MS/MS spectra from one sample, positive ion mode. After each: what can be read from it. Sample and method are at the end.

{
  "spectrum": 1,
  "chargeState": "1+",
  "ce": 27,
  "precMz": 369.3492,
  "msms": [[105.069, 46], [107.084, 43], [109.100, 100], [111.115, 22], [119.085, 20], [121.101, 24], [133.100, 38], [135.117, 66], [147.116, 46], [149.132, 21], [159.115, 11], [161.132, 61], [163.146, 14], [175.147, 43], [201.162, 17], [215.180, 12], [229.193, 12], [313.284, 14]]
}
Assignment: The ion is C27H45+. Elutes at 13.5 min.
Peak assignments: 229.193 C17H25+ (loss of C10H20) | 201.162 C15H21+ (loss of C12H24) | 175.147 C13H19+ (loss of C14H26) | 161.132 C12H17+ | 159.115 C12H15+ | 149.132 C11H17+ | 147.116 C11H15+ | 135.117 C10H15+ | 133.100 C10H13+ | 121.101 C9H13+ | 119.085 C9H11+ | 109.100 C8H13+ | 105.069 C8H9+

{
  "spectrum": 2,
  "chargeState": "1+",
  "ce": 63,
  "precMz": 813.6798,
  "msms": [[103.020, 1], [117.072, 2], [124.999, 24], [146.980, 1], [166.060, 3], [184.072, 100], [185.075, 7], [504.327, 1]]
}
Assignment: sphingomyelin; SM 42:2;O2; C47H93N2O6P; [M+H]+. Elutes at 13.6 min.
Peak assignments: 184.072 C5H15NO4P+ | 124.999 C2H6O4P+

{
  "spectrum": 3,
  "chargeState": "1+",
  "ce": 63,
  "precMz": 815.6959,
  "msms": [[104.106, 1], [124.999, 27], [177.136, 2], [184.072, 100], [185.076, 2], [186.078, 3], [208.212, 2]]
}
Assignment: SM 42:1;O2, C47H95N2O6P, [M+H]+; sphingomyelin by its class-specific fragments. Sum composition; the individual chains are not resolved. Elutes at 13.6 min.
Peak assignments: 184.072 C5H15NO4P+ | 124.999 C2H6O4P+

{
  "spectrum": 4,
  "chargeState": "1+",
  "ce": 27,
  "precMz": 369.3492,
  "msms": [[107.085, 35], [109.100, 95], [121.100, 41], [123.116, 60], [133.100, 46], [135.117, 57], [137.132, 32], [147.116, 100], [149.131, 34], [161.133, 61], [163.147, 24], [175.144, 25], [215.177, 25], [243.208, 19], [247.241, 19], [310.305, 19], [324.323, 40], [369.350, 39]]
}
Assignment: The ion is C27H45+. Elutes at 13.7 min.
Peak assignments: 369.350 C27H45+ precursor | 247.241 C18H31+ (loss of C9H14) | 243.208 C18H27+ (loss of C9H18) | 215.177 C16H23+ (loss of C11H22) | 163.147 C12H19+ | 149.131 C11H17+ | 147.116 C11H15+ | 137.132 C10H17+ | 135.117 C10H15+ | 133.100 C10H13+ | 123.116 C9H15+ | 121.100 C9H13+ | 109.100 C8H13+ | 107.085 C8H11+
Chance of each structure: Cholesterol, CC(C)CCCC(C)C1CCC2C3CC=C4CC(O)CCC4(C)C3CCC12C as [M+H-H2O]+, p=0.12 | CC(C)CCCC(C)C1CCC2C3C(O)CC4CCCC(O)C4(C)C3CCC12C as [M+H-2H2O]+, p=0.04 | 5-beta-cholestan-3-beta,6-beta-diol, CC(C)CCCC(C)C1CCC2C3CC(O)C4CC(O)CCC4(C)C3CCC12C as [M+H-2H2O]+, p=0.04 | 5beta-cholestane-3alpha,7alpha-diol, CC(C)CCCC(C)C1CCC2C3C(O)CC4CC(O)CCC4(C)C3CCC12C as [M+H-2H2O]+, p=0.03 | something else, p=0.77

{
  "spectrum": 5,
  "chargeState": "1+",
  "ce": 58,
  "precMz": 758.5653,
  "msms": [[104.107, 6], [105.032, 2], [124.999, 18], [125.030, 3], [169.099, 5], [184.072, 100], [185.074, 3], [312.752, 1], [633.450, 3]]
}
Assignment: PC 34:2, C42H80NO8P, [M+H]+; phosphatidylcholine by its class-specific fragments. Elutes at 13.8 min.
Peak assignments: 184.072 C5H15NO4P+ | 169.099 C13H13+ | 124.999 C2H6O4P+ | 104.107 C5H14NO+

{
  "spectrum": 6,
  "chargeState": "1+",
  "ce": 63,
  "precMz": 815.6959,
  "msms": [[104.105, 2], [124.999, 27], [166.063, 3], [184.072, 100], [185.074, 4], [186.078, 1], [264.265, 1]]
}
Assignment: SM 42:1;O2, C47H95N2O6P, [M+H]+; sphingomyelin by its class-specific fragments. Sum composition; the individual chains are not resolved. Elutes at 13.8 min.
Peak assignments: 184.072 C5H15NO4P+ | 124.999 C2H6O4P+

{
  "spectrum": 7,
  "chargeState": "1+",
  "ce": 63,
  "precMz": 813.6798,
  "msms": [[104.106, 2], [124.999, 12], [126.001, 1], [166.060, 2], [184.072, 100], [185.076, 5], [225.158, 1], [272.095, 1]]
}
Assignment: [M+H]+ of SM 42:2;O2, C47H93N2O6P (rule-based lipid annotation). Elutes at 13.8 min.
Peak assignments: 184.072 C5H15NO4P+ | 124.999 C2H6O4P+

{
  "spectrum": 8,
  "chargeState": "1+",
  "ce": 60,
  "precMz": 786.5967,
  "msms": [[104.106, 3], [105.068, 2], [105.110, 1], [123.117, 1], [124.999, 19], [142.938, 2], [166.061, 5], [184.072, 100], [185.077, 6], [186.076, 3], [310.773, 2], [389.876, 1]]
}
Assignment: Level 3: PC 36:2 | C44H84NO8P | [M+H]+. Elutes at 13.9 min.
Peak assignments: 184.072 C5H15NO4P+ | 166.061 C5H13NO3P+ | 124.999 C2H6O4P+

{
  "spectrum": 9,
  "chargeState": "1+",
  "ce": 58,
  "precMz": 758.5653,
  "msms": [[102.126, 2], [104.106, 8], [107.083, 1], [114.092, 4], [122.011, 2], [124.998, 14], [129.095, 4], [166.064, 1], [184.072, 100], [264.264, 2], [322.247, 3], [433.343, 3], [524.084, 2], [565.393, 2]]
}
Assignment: phosphatidylcholine; PC 34:2; C42H80NO8P; [M+H]+. Sum composition; the individual chains are not resolved. Elutes at 13.9 min.
Peak assignments: 184.072 C5H15NO4P+ | 124.998 C2H6O4P+ | 104.106 C5H14NO+

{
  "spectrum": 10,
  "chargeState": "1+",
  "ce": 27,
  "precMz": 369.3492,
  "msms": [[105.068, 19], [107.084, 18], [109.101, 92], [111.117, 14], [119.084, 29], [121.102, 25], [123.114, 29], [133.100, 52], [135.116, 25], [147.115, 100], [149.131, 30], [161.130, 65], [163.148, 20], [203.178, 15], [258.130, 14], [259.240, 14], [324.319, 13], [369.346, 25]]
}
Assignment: The ion is C27H45+. Elutes at 14.0 min.
Peak assignments: 369.346 C27H45+ precursor | 259.240 C19H31+ (loss of C8H14) | 203.178 C15H23+ (loss of C12H22) | 149.131 C11H17+ | 147.115 C11H15+ | 135.116 C10H15+ | 133.100 C10H13+ | 119.084 C9H11+ | 111.117 C8H15+ | 109.101 C8H13+ | 107.084 C8H11+ | 105.068 C8H9+

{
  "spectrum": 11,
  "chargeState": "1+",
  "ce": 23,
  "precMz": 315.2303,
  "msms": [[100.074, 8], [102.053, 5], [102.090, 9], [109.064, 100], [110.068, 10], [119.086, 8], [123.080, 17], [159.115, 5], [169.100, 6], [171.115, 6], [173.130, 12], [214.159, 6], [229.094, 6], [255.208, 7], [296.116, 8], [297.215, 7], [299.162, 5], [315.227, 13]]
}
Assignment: The ion is C21H31O2+. Likely class: Steroids and steroid derivatives. Elutes at 14.1 min.
Peak assignments: 315.227 C21H31O2+ precursor | 255.208 C19H27+ (loss of C2H4O2) | 171.115 C13H15+ (loss of C8H16O2) | 169.100 C13H13+ (loss of C8H18O2) | 159.115 C12H15+ (loss of C9H16O2) | 123.080 C8H11O+ (loss of C13H20O) | 119.086 C9H11+ (loss of C12H20O2) | 109.064 C7H9O+

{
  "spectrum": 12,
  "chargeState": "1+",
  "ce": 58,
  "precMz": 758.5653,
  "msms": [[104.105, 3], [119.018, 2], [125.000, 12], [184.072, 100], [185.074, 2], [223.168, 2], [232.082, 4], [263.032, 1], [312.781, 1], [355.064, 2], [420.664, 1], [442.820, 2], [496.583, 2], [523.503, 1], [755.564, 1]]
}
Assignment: phosphatidylcholine; PC 34:2; C42H80NO8P; [M+H]+. Elutes at 14.1 min.
Peak assignments: 184.072 C5H15NO4P+ | 125.000 C2H6O4P+

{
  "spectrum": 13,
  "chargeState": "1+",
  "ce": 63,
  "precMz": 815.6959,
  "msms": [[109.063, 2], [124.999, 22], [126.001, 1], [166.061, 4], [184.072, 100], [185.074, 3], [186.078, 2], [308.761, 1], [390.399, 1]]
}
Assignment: Lipid: SM 42:1;O2 (C47H95N2O6P, [M+H]+). Elutes at 14.1 min.
Peak assignments: 184.072 C5H15NO4P+ | 166.061 C5H13NO3P+ | 124.999 C2H6O4P+

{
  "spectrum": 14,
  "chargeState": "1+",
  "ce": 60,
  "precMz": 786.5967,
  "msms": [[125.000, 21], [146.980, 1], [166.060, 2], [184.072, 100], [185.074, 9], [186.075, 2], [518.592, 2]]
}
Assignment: Lipid: PC 36:2 (C44H84NO8P, [M+H]+). Elutes at 14.1 min.
Peak assignments: 184.072 C5H15NO4P+ | 125.000 C2H6O4P+

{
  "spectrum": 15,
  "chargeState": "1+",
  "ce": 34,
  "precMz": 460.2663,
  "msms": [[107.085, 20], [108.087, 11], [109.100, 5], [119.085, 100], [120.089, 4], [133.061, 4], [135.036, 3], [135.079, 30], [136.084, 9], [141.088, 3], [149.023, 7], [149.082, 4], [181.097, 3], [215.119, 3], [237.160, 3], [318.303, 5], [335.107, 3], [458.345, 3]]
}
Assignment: The ion is C26H38NO6+. Elutes at 14.2 min.
Peak assignments: 149.023 C8H5O3+ | 135.079 C9H11O+ | 119.085 C9H11+ | 109.100 C8H13+ | 107.085 C8H11+

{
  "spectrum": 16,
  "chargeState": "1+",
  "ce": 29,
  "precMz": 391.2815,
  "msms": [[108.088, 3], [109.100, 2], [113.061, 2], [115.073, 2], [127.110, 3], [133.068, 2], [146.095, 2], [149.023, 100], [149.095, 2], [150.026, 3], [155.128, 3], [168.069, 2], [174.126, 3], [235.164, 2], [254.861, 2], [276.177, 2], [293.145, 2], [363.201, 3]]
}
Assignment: The ion is C24H39O4+. Elutes at 14.2 min.
Peak assignments: 149.023 C8H5O3+
Chance of each structure for C24H38O4 [M+H]+: Dioctyl Phthalate, CCCCCCCCOC(=O)c1ccccc1C(=O)OCCCCCCCC, p=0.06 | Diisooctyl phthalate, CC(C)CCCCCOC(=O)c1ccccc1C(=O)OCCCCCC(C)C, p=0.05 | Di-n-2-propylpentylphthalate, CCCC(CCC)COC(=O)c1ccccc1C(=O)OCC(CCC)CCC, p=0.04 | something else, p=0.85

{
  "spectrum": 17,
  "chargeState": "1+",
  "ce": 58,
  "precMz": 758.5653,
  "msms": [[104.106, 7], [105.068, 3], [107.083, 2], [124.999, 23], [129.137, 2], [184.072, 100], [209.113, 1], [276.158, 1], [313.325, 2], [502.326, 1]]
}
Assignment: phosphatidylcholine; PC 34:2; C42H80NO8P; [M+H]+. Elutes at 14.2 min.
Peak assignments: 184.072 C5H15NO4P+ | 124.999 C2H6O4P+ | 104.106 C5H14NO+

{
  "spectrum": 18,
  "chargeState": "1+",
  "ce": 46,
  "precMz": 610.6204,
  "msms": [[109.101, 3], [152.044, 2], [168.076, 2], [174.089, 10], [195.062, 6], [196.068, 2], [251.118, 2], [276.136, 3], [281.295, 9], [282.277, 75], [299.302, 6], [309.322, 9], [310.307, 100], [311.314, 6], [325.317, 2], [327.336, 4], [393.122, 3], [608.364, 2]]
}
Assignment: The ion is C38H80N3O2+. Another ion of the same compound would help confirm this. Elutes at 14.2 min.
Peak assignments: 310.307 C20H40NO+ | 282.277 C18H36NO+ | 281.295 C18H37N2+

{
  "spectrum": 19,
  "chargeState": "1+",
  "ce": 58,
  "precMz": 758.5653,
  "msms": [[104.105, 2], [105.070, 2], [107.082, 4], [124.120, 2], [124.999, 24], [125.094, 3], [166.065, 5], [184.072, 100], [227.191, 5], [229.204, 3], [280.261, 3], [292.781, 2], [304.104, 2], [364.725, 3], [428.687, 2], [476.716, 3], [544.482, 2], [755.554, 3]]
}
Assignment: Fragments are those of a phosphatidylcholine. Mass fits PC 34:2, C42H80NO8P, as [M+H]+. Elutes at 14.4 min.
Peak assignments: 184.072 C5H15NO4P+ | 166.065 C12H8N+ | 124.999 C2H6O4P+

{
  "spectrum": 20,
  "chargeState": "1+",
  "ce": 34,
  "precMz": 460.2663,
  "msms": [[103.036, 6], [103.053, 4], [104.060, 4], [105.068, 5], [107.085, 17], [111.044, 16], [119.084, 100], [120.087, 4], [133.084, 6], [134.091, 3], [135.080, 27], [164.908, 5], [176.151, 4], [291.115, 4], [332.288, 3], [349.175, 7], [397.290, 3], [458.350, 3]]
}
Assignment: The ion is C26H38NO6+. Elutes at 14.4 min.
Peak assignments: 135.080 C9H11O+ | 119.084 C9H11+ | 111.044 C6H7O2+ | 107.085 C8H11+

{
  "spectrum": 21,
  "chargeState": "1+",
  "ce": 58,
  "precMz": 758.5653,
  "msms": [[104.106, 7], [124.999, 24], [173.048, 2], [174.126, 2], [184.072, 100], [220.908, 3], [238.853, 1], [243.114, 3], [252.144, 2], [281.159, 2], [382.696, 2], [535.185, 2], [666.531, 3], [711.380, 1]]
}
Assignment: [M+H]+ of PC 34:2, C42H80NO8P (rule-based lipid annotation). Elutes at 14.5 min.
Peak assignments: 184.072 C5H15NO4P+ | 124.999 C2H6O4P+ | 104.106 C5H14NO+

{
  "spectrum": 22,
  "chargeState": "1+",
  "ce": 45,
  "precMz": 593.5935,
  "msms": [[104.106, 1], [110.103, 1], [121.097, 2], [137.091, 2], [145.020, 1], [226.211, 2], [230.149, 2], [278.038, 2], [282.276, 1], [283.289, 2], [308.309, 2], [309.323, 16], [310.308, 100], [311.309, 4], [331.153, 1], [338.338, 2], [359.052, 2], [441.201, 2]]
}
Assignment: Likely formula C38H76N2O2 ([M+H]+, ion C38H77N2O2+). Elutes at 14.6 min.
Peak assignments: 310.308 C20H40NO+ | 309.323 C20H41N2+
Chance of each structure for C38H76N2O2 [M+H]+: CCCCCCCCCCCCCCCCCC(=O)NCCNC(=O)CCCCCCCCCCCCCCCCC, p=0.57 | N-(2-aminoethyl)-N-octadecanoyloctadecanamide, CCCCCCCCCCCCCCCCCC(=O)N(CCN)C(=O)CCCCCCCCCCCCCCCCC, p=0.04 | something else, p=0.39

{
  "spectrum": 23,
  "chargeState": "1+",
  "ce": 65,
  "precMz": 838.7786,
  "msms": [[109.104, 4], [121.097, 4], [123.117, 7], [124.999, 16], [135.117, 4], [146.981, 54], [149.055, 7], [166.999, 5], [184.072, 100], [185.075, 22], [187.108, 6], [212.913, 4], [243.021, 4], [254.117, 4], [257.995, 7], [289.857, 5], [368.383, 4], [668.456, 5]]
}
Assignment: No confident match or formula. Elutes at 14.6 min.

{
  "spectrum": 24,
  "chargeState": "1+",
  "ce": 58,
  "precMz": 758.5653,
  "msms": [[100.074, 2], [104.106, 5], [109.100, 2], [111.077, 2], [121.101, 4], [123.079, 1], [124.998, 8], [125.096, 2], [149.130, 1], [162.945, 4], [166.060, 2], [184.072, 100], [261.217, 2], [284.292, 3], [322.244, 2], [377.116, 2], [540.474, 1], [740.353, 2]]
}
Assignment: Level 3: PC 34:2 | C42H80NO8P | [M+H]+. Elutes at 14.6 min.
Peak assignments: 184.072 C5H15NO4P+ | 124.998 C2H6O4P+ | 104.106 C5H14NO+

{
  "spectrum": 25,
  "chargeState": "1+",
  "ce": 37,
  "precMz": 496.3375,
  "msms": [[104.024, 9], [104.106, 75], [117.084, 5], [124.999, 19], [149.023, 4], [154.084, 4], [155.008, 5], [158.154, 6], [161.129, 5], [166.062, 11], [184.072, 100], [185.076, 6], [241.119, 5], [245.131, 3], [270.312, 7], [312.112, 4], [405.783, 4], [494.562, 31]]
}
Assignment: LPC 16:0, C24H50NO7P, [M+H]+; lysophosphatidylcholine by its class-specific fragments. Elutes at 14.7 min.
Peak assignments: 241.119 C9H22O5P+ | 184.072 C5H15NO4P+ | 166.062 C5H13NO3P+ | 158.154 C9H20NO+ | 149.023 C8H5O3+ | 124.999 C2H6O4P+ | 104.106 C5H14NO+

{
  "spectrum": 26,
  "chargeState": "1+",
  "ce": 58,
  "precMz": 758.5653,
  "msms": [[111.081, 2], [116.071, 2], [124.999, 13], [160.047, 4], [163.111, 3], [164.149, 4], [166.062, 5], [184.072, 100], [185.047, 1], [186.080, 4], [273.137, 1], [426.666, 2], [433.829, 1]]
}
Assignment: Level 3: PC 34:2 | C42H80NO8P | [M+H]+. Elutes at 14.8 min.
Peak assignments: 184.072 C5H15NO4P+ | 166.062 C5H13NO3P+ | 124.999 C2H6O4P+

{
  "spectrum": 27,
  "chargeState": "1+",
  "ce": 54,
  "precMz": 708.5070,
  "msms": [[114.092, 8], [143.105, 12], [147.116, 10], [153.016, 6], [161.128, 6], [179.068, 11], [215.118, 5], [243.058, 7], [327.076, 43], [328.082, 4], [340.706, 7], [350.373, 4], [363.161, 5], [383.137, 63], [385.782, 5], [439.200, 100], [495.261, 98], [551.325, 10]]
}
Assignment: Unassigned. Elutes at 14.9 min.

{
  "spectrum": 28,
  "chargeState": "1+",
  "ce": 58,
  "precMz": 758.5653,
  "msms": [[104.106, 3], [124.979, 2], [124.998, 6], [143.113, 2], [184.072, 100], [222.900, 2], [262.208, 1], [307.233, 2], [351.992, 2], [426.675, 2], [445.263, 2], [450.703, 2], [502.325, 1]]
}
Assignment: Lipid: PC 34:2 (C42H80NO8P, [M+H]+). Elutes at 14.9 min.
Peak assignments: 184.072 C5H15NO4P+

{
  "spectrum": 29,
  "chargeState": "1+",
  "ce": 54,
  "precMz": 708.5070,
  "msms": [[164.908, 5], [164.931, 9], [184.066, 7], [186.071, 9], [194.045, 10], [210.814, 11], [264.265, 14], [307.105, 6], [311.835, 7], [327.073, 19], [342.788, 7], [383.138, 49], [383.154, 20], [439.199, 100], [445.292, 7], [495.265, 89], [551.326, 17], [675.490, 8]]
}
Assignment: No confident match or formula. Elutes at 15.1 min.

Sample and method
Organism: Homo sapiens
Mass spectrometer: Agilent 6550 QTOF
Sample metadata: material: follicular fluid; method: RPLC positive mode; fertility status: Control; sample source: Follicular fluid
Project: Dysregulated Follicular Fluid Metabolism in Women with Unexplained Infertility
